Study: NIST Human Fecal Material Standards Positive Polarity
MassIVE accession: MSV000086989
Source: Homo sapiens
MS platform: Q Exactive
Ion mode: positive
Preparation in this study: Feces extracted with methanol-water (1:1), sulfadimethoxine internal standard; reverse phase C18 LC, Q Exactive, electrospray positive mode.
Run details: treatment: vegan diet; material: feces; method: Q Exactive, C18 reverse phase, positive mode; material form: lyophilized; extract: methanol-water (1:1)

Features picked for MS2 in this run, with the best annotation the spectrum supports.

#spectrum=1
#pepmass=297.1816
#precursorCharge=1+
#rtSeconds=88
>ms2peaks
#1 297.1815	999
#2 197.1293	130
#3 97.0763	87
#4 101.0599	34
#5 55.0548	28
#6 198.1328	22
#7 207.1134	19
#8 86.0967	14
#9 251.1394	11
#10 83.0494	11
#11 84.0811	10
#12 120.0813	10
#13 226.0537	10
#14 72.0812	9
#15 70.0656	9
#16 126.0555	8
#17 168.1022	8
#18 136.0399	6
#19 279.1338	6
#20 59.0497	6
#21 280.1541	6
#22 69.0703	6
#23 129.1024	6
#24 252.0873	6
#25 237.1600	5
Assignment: Tentative composition C15H25N2O4+.
Peaks:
  55.0548 C4H7+
  59.0497 C3H7O+
  69.0703 C5H9+
  70.0656 C4H8N+
  72.0812 C4H10N+
  83.0494 C5H7O+
  84.0811 C5H10N+
  86.0967 C5H12N+
  97.0763 C5H9N2+
  101.0599 C5H9O2+
  120.0813 C8H10N+
  126.0555 C6H8NO2+
  129.1024 C6H13N2O+
  136.0399 C7H6NO2+
  168.1022 C9H14NO2+
  197.1293 C10H17N2O2+
  207.1134 C11H15N2O2+ (loss of C4H10O2)
  251.1394 C13H19N2O3+ (loss of C2H6O)
  297.1815 C15H25N2O4+ precursor

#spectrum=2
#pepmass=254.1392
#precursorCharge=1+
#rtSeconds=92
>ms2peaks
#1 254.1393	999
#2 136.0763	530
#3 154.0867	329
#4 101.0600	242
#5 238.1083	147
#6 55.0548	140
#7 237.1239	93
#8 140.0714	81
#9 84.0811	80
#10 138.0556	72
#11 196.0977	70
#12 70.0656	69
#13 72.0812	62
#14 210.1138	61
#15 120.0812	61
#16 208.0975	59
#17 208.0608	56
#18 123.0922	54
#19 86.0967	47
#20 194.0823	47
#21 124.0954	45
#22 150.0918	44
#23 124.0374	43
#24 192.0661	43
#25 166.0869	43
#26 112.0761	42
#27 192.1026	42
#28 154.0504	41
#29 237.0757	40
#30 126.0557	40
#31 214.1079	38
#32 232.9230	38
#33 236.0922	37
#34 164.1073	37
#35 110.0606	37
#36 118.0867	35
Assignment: Ion formula C13H20NO4+; adduct and structure open.
Peaks:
  55.0548 C4H7+
  70.0656 C4H8N+
  72.0812 C4H10N+
  84.0811 C5H10N+
  86.0967 C5H12N+
  101.0600 C5H9O2+
  110.0606 C6H8NO+
  112.0761 C6H10NO+
  118.0867 C5H12NO2+
  120.0812 C8H10N+
  126.0557 C6H8NO2+
  136.0763 C8H10NO+
  138.0556 C7H8NO2+
  140.0714 C7H10NO2+
  150.0918 C9H12NO+
  154.0504 C7H8NO3+
  154.0867 C8H12NO2+
  164.1073 C10H14NO+ (loss of C3H6O3)
  166.0869 C9H12NO2+ (loss of C4H8O2)
  192.0661 C10H10NO3+ (loss of C3H10O)
  192.1026 C11H14NO2+ (loss of C2H6O2)
  194.0823 C10H12NO3+ (loss of C3H8O)
  196.0977 C10H14NO3+ (loss of C3H6O)
  208.0975 C11H14NO3+ (loss of C2H6O)
  210.1138 C11H16NO3+ (loss of C2H4O)
  214.1079 C10H16NO4+ (loss of C3H4)
  238.1083 C12H16NO4+ (loss of CH4)
  254.1393 C13H20NO4+ precursor

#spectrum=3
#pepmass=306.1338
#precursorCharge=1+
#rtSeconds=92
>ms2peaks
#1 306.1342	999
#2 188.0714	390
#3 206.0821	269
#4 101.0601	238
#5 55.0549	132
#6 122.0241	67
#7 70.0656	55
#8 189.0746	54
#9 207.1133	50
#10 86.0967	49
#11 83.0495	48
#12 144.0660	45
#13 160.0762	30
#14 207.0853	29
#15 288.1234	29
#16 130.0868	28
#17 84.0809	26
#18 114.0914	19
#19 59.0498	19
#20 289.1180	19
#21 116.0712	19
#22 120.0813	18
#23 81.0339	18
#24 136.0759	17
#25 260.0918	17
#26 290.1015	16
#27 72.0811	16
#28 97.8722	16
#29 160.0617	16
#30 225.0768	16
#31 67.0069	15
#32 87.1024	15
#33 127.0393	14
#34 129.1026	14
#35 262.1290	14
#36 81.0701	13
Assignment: Tentative composition C16H20NO5+.
Peaks:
  55.0549 C4H7+
  59.0498 C3H7O+
  70.0656 C4H8N+
  72.0811 C4H10N+
  81.0339 C5H5O+
  83.0495 C5H7O+
  84.0809 C5H10N+
  86.0967 C5H12N+
  101.0601 C5H9O2+
  114.0914 C6H12NO+
  116.0712 C5H10NO2+
  120.0813 C8H10N+
  122.0241 C6H4NO2+
  130.0868 C6H12NO2+
  136.0759 C8H10NO+
  144.0660 C6H10NO3+
  160.0617 C6H10NO4+
  160.0762 C10H10NO+
  188.0714 C11H10NO2+
  206.0821 C11H12NO3+
  260.0918 C14H14NO4+ (loss of C2H6O)
  288.1234 C16H18NO4+ (loss of H2O)
  306.1342 C16H20NO5+ precursor

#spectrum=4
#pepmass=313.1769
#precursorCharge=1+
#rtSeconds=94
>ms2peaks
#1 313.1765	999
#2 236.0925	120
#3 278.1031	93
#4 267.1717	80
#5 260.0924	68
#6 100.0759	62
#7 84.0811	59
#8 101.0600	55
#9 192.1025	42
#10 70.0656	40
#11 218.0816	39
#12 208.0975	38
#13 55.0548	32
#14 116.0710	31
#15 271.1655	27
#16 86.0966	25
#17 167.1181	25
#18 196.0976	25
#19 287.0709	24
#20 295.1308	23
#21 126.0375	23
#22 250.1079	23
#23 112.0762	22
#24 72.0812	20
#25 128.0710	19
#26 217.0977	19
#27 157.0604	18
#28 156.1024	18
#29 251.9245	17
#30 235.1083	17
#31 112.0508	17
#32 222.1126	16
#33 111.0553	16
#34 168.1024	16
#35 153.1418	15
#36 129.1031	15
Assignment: Ion formula C15H25N2O5+; adduct and structure open.
Peaks:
  55.0548 C4H7+
  70.0656 C4H8N+
  72.0812 C4H10N+
  84.0811 C5H10N+
  86.0966 C5H12N+
  100.0759 C5H10NO+
  101.0600 C5H9O2+
  111.0553 C5H7N2O+
  112.0762 C6H10NO+
  116.0710 C5H10NO2+
  128.0710 C6H10NO2+
  129.1031 C6H13N2O+
  156.1024 C8H14NO2+
  157.0604 C6H9N2O3+
  167.1181 C9H15N2O+
  168.1024 C9H14NO2+
  192.1025 C11H14NO2+
  196.0976 C10H14NO3+
  208.0975 C11H14NO3+
  217.0977 C12H13N2O2+ (loss of C3H12O3)
  218.0816 C12H12NO3+ (loss of C3H13NO2)
  222.1126 C12H16NO3+ (loss of C3H9NO2)
  235.1083 C12H15N2O3+ (loss of C3H10O2)
  236.0925 C12H14NO4+ (loss of C3H11NO)
  250.1079 C13H16NO4+ (loss of C2H9NO)
  267.1717 C14H23N2O3+ (loss of CH2O2)
  271.1655 C13H23N2O4+ (loss of C2H2O)
  313.1765 C15H25N2O5+ precursor

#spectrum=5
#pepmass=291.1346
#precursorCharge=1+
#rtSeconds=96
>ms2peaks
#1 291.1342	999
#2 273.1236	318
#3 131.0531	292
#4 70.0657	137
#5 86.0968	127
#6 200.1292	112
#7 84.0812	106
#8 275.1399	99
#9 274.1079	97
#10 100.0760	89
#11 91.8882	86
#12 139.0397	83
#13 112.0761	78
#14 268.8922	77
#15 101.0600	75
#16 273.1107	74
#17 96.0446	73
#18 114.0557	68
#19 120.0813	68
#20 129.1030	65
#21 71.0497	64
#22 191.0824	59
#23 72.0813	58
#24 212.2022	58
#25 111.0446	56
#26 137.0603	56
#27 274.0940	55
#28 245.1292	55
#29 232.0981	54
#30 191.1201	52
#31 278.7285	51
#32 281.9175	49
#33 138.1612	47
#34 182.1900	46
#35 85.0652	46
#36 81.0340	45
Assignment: Ion formula C15H19N2O4+; adduct and structure open.
Peaks:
  70.0657 C4H8N+
  71.0497 C4H7O+
  72.0813 C4H10N+
  81.0340 C5H5O+
  84.0812 C5H10N+
  85.0652 C5H9O+
  86.0968 C5H12N+
  96.0446 C5H6NO+
  100.0760 C5H10NO+
  101.0600 C5H9O2+
  111.0446 C6H7O2+
  112.0761 C6H10NO+
  114.0557 C5H8NO2+
  120.0813 C8H10N+
  129.1030 C6H13N2O+
  137.0603 C8H9O2+
  139.0397 C7H7O3+
  191.0824 C10H11N2O2+
  232.0981 C13H14NO3+ (loss of C2H5NO)
  245.1292 C14H17N2O2+ (loss of CH2O2)
  273.1236 C15H17N2O3+ (loss of H2O)
  274.1079 C15H16NO4+ (loss of NH3)
  291.1342 C15H19N2O4+ precursor

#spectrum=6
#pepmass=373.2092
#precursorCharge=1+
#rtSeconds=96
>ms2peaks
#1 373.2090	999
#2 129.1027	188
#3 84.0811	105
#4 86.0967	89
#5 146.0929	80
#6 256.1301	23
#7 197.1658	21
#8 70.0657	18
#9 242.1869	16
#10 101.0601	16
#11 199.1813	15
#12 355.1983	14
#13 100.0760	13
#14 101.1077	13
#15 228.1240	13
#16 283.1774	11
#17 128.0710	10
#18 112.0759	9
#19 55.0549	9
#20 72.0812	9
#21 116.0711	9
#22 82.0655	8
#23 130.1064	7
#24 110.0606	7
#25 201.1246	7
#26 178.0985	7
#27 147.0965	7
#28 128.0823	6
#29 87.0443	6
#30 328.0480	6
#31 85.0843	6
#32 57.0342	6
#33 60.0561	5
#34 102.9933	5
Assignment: Formula C16H28N4O6 ([M+H]+), rings plus double bonds: 5. No structure assigned.
Peaks:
  55.0549 C4H7+
  70.0657 C4H8N+
  72.0812 C4H10N+
  82.0655 C5H8N+
  84.0811 C5H10N+
  86.0967 C5H12N+
  100.0760 C5H10NO+
  101.0601 C5H9O2+
  101.1077 C5H13N2+
  112.0759 C6H10NO+
  116.0711 C5H10NO2+
  128.0710 C6H10NO2+
  129.1027 C6H13N2O+
  146.0929 C5H12N3O2+
  197.1658 C11H21N2O+
  199.1813 C11H23N2O+
  228.1240 C11H18NO4+
  242.1869 C12H24N3O2+
  256.1301 C11H18N3O4+
  283.1774 C13H23N4O3+ (loss of C3H6O3)
  355.1983 C16H27N4O5+ (loss of H2O)
  373.2090 C16H29N4O6+ precursor

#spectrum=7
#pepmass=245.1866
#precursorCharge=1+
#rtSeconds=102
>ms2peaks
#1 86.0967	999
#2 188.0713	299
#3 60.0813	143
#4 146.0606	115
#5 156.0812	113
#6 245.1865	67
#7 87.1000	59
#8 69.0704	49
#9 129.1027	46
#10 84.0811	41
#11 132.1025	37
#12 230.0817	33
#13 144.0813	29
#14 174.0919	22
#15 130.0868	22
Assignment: C12H25N2O3+; most likely C12H24N2O3 as [M+H]+. No structure assigned. Likely class: Carboxylic acids and derivatives.
Peaks:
  60.0813 C3H10N+
  69.0704 C5H9+
  84.0811 C5H10N+
  86.0967 C5H12N+
  129.1027 C6H13N2O+
  245.1865 C12H25N2O3+ precursor

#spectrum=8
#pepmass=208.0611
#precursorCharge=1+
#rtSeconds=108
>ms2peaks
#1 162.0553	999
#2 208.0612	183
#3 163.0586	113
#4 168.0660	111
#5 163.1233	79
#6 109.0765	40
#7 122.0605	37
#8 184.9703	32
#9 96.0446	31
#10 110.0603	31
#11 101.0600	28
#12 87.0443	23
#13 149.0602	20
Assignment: Ion formula C10H10NO4+; adduct and structure open.
Peaks:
  162.0553 C9H8NO2+ (loss of CH2O2)
  208.0612 C10H10NO4+ precursor

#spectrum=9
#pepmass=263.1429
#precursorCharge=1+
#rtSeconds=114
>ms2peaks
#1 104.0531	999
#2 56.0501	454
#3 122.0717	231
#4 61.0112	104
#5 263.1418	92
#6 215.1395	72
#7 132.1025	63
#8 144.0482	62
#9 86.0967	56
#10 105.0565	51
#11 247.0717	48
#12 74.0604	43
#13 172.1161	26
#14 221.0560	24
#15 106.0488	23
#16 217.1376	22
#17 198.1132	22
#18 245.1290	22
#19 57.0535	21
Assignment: Ion formula C11H23N2O3S+; adduct and structure open. Likely class: Carboxylic acids and derivatives.
Peaks:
  56.0501 C3H6N+
  61.0112 C2H5S+
  74.0604 C3H8NO+
  86.0967 C5H12N+
  104.0531 C4H10NS+
  132.1025 C6H14NO2+
  144.0482 C6H10NOS+
  215.1395 C10H19N2O3+ (loss of CH4S)
  263.1418 C11H23N2O3S+ precursor

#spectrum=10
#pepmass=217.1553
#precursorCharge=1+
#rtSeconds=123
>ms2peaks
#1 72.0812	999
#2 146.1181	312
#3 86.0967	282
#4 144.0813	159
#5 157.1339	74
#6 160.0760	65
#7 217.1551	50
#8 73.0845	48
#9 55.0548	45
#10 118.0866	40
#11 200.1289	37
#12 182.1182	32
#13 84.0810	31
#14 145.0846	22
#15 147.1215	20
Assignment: Level 3: related to the [M+H]+ ion of ValylIsoleucine, CCC(C)C(NC(=O)C(N)C(C)C)C(=O)O, with -CH2 (-14.0157 Da). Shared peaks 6, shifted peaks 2. Formula C10H20N2O3, [M+H]+. The link is tentative.
Peaks:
  55.0548 C4H7+
  72.0812 C4H10N+
  84.0810 C5H10N+
  86.0967 C5H12N+
  118.0866 C5H12NO2+ (loss of C5H9NO)
  217.1551 C10H21N2O3+ precursor

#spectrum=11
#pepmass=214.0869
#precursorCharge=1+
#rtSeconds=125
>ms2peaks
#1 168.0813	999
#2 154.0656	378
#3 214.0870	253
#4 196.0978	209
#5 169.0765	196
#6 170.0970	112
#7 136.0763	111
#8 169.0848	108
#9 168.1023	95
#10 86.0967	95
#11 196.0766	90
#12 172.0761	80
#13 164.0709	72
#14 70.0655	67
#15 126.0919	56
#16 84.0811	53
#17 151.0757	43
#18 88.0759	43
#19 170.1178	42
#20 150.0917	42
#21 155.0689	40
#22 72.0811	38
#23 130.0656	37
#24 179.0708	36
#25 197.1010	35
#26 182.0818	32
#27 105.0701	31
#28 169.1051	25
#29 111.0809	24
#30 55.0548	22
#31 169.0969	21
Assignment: Ion formula C13H12NO2+; adduct and structure open.
Peaks:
  154.0656 C11H8N+ (loss of C2H4O2)
  164.0709 C9H10NO2+ (loss of C4H2)
  168.0813 C12H10N+ (loss of CH2O2)
  170.0970 C12H12N+ (loss of CO2)
  172.0761 C11H10NO+ (loss of C2H2O)
  196.0766 C13H10NO+ (loss of H2O)
  214.0870 C13H12NO2+ precursor

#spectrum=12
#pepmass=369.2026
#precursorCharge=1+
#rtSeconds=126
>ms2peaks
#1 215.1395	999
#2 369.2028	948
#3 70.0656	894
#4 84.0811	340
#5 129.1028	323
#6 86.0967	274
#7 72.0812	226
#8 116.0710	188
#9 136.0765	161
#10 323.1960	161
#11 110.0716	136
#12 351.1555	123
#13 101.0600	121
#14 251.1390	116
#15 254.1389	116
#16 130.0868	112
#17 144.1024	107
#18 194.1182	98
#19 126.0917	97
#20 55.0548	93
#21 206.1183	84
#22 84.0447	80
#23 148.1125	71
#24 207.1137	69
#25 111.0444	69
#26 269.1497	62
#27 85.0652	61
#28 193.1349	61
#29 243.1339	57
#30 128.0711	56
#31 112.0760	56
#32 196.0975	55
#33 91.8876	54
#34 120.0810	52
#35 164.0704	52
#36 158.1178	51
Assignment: Tentative composition C18H29N2O6+.
Peaks:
  55.0548 C4H7+
  70.0656 C4H8N+
  72.0812 C4H10N+
  84.0447 C4H6NO+
  84.0811 C5H10N+
  85.0652 C5H9O+
  86.0967 C5H12N+
  101.0600 C5H9O2+
  111.0444 C6H7O2+
  112.0760 C6H10NO+
  116.0710 C5H10NO2+
  120.0810 C8H10N+
  126.0917 C7H12NO+
  128.0711 C6H10NO2+
  129.1028 C6H13N2O+
  130.0868 C6H12NO2+
  136.0765 C8H10NO+
  144.1024 C7H14NO2+
  148.1125 C10H14N+
  158.1178 C8H16NO2+
  164.0704 C9H10NO2+
  193.1349 C11H17N2O+
  194.1182 C11H16NO2+
  196.0975 C10H14NO3+
  206.1183 C12H16NO2+
  207.1137 C11H15N2O2+
  215.1395 C10H19N2O3+
  243.1339 C11H19N2O4+
  251.1390 C13H19N2O3+
  254.1389 C13H20NO4+
  269.1497 C13H21N2O4+
  369.2028 C18H29N2O6+ precursor

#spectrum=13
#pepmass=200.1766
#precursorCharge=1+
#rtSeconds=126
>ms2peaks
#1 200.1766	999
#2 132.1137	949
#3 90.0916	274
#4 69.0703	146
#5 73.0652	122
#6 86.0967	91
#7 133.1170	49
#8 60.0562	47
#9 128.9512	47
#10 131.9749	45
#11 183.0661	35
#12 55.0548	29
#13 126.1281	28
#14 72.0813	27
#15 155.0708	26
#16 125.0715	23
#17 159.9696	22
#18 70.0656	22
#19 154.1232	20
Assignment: C10H22N3O+; most likely C10H21N3O as [M+H]+. No structure assigned. Likely class: Organonitrogen compounds.
Structure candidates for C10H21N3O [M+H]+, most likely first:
  CC(C)=CCNC(=N)NCCCCO (in silico) 13%
  CC(C)=CCN(CCCCO)C(=N)N (in silico) 3%
  other 84%
Peaks:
  69.0703 C5H9+
  73.0652 C4H9O+
  86.0967 C5H12N+
  90.0916 C4H12NO+
  132.1137 C5H14N3O+ (loss of C5H8)
  200.1766 C10H22N3O+ precursor

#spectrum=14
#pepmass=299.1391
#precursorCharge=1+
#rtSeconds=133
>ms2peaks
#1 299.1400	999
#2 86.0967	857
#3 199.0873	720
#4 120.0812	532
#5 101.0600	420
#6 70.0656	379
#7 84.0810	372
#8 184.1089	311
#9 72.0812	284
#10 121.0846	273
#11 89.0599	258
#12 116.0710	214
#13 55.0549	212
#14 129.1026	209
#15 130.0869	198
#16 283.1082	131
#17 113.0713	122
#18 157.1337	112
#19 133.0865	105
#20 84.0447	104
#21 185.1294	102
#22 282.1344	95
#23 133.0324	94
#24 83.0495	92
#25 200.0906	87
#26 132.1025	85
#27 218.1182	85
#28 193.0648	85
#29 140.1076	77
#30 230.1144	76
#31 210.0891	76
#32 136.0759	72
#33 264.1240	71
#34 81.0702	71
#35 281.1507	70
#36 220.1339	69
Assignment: Ion formula C17H19N2O3+; adduct and structure open.
Peaks:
  55.0549 C4H7+
  70.0656 C4H8N+
  72.0812 C4H10N+
  81.0702 C6H9+
  83.0495 C5H7O+
  84.0447 C4H6NO+
  84.0810 C5H10N+
  86.0967 C5H12N+
  101.0600 C5H9O2+
  113.0713 C5H9N2O+
  116.0710 C5H10NO2+
  120.0812 C8H10N+
  129.1026 C6H13N2O+
  130.0869 C6H12NO2+
  136.0759 C8H10NO+
  140.1076 C8H14NO+
  193.0648 C14H9O+
  199.0873 C12H11N2O+
  218.1182 C13H16NO2+ (loss of C4H3NO)
  283.1082 C16H15N2O3+ (loss of CH4)
  299.1400 C17H19N2O3+ precursor

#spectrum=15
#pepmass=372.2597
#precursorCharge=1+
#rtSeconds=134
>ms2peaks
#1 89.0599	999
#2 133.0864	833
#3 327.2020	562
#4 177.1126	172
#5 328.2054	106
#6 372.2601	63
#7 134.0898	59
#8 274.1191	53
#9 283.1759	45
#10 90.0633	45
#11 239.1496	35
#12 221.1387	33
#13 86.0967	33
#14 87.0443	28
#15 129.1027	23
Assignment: C16H38NO8+; most likely C16H34O8 as [M+NH4]+. No structure assigned.
Structure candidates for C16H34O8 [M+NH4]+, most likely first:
  CCOCCOCCOCCOCCOCCOCCOCCO 20%
  other 80%
Peaks:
  89.0599 C4H9O2+
  133.0864 C6H13O3+
  177.1126 C8H17O4+
  283.1759 C12H27O7+ (loss of C4H11NO)
  327.2020 C14H31O8+ (loss of C2H7N)
  372.2601 C16H38NO8+ precursor

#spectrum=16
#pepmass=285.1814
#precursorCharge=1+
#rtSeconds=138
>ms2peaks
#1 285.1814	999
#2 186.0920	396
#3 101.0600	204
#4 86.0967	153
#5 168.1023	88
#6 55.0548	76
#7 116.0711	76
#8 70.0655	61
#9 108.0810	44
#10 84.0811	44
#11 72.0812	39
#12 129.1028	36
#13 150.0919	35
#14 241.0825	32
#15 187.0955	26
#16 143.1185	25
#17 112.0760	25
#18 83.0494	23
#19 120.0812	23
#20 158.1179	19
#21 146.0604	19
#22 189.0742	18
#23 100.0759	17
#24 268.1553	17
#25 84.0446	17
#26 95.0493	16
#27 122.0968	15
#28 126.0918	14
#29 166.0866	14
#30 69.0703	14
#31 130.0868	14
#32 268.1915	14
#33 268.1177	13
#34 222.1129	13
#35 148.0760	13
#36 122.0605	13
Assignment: Tentative composition C14H25N2O4+.
Peaks:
  55.0548 C4H7+
  70.0655 C4H8N+
  72.0812 C4H10N+
  83.0494 C5H7O+
  84.0446 C4H6NO+
  84.0811 C5H10N+
  86.0967 C5H12N+
  95.0493 C6H7O+
  100.0759 C5H10NO+
  101.0600 C5H9O2+
  108.0810 C7H10N+
  112.0760 C6H10NO+
  116.0711 C5H10NO2+
  120.0812 C8H10N+
  129.1028 C6H13N2O+
  143.1185 C7H15N2O+
  146.0604 C9H8NO+
  150.0919 C9H12NO+
  158.1179 C8H16NO2+
  168.1023 C9H14NO2+
  186.0920 C12H12NO+ (loss of C2H13NO3)
  268.1553 C14H22NO4+ (loss of NH3)
  285.1814 C14H25N2O4+ precursor

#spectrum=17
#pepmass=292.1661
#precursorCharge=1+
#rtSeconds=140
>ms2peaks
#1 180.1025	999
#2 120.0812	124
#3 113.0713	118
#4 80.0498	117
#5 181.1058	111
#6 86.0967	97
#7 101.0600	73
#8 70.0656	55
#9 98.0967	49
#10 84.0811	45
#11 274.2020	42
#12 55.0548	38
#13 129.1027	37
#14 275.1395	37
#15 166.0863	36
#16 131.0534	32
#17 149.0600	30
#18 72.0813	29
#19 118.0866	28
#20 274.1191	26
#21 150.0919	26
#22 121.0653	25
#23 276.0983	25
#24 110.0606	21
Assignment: Tentative composition C15H22N3O3+.
Peaks:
  70.0656 C4H8N+
  80.0498 C5H6N+
  84.0811 C5H10N+
  86.0967 C5H12N+
  98.0967 C6H12N+
  101.0600 C5H9O2+
  113.0713 C5H9N2O+
  120.0812 C8H10N+
  180.1025 C10H14NO2+

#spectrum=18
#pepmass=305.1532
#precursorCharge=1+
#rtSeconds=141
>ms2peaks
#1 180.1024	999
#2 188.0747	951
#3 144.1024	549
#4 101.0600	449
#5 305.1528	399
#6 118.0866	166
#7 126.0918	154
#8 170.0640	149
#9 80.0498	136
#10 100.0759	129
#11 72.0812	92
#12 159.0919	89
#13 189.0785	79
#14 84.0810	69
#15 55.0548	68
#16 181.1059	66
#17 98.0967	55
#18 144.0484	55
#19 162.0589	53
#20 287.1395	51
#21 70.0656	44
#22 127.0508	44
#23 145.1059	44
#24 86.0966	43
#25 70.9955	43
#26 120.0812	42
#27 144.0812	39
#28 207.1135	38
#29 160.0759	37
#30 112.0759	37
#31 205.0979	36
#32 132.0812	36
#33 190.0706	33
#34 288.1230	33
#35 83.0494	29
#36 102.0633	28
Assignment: Ion formula C13H25N2O4S+; adduct and structure open. Likely class: Carboxylic acids and derivatives.
Peaks:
  55.0548 C4H7+
  70.0656 C4H8N+
  70.9955 C3H3S+
  72.0812 C4H10N+
  80.0498 C5H6N+
  84.0810 C5H10N+
  86.0966 C5H12N+
  98.0967 C6H12N+
  100.0759 C5H10NO+
  101.0600 C5H9O2+
  118.0866 C5H12NO2+
  120.0812 C8H10N+
  126.0918 C7H12NO+
  127.0508 C5H7N2O2+
  144.0484 C6H10NOS+
  144.1024 C7H14NO2+
  159.0919 C10H11N2+
  162.0589 C6H12NO2S+
  170.0640 C8H12NOS+
  180.1024 C10H14NO2+
  188.0747 C8H14NO2S+
  305.1528 C13H25N2O4S+ precursor
